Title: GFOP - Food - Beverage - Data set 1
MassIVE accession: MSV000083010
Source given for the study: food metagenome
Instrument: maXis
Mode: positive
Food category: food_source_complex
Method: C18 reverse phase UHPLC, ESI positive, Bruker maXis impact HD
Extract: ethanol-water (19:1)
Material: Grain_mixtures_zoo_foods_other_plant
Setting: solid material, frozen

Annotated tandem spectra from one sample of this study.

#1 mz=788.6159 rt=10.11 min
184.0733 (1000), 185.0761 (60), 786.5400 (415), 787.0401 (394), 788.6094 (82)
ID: [M+H]+ of PC 36:1, C44H86NO8P (rule-based lipid annotation). Sum composition; the individual chains are not resolved.

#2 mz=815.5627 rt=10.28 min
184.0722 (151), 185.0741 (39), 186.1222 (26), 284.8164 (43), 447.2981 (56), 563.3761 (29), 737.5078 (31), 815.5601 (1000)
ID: Not annotated.

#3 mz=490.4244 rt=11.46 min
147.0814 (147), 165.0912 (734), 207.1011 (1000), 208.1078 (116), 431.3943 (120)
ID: Fragment formulas: 207.1011 C12H15O3+, 165.0912 C10H13O2+. alpha-TOCHOPHERYL ACETATE, CC(=O)Oc1c(C)c(C)c2c(c1C)CCC(C)(CCCC(C)CCCC(C)CCCC(C)C)O2 or a close isomer (C31H52O3, [M+NH4]+). Likely class: Prenol lipids. Estimated probability 0.90.
Ranked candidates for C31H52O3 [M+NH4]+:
0.38 alpha-TOCHOPHERYL ACETATE, CC(=O)Oc1c(C)c(C)c2c(c1C)CCC(C)(CCCC(C)CCCC(C)CCCC(C)C)O2
0.18 C=C(CCCC(C)CCCC(C)CCCC(C)C)CCc1c(C)c(OC(C)=O)c(C)c(C)c1O
0.12 CCCCCCCCCCCCCCCCC1(C)CCc2c(C)c(OC(C)=O)c(C)c(C)c2O1
0.11 CC(=O)Oc1c(C)c(C)c2c(c1C)CCC(C)(CCCCC(C)CCCC(C)CCC(C)C)O2
0.04 CCC(C)CCCC(C)CCCC(C)CCC1(C)CCc2c(C)c(OC(C)=O)c(C)c(C)c2O1
0.17 something else

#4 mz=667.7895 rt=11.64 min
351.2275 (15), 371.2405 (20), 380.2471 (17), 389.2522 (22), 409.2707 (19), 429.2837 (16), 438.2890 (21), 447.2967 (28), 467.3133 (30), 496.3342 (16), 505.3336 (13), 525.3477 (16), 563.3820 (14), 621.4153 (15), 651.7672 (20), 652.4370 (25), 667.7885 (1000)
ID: Unassigned.

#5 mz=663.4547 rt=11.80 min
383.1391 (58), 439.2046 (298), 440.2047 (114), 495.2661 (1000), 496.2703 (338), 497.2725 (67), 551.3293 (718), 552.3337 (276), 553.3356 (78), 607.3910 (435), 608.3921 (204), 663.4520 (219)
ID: Peaks explained: 607.3910 C38H56O4P+, 551.3293 C34H48O4P+, 495.2661 C30H40O4P+. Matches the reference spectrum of Tris(2,4-di-tert-butylphenyl)phosphate. Formula C42H63O4P, ion [M+H]+, structure CC(C)(C)c1ccc(OP(=O)(Oc2ccc(C(C)(C)C)cc2C(C)(C)C)Oc2ccc(C(C)(C)C)cc2C(C)(C)C)c(C(C)(C)C)c1. Class: Organic acids and derivatives > Organic phosphoric acids and derivatives.
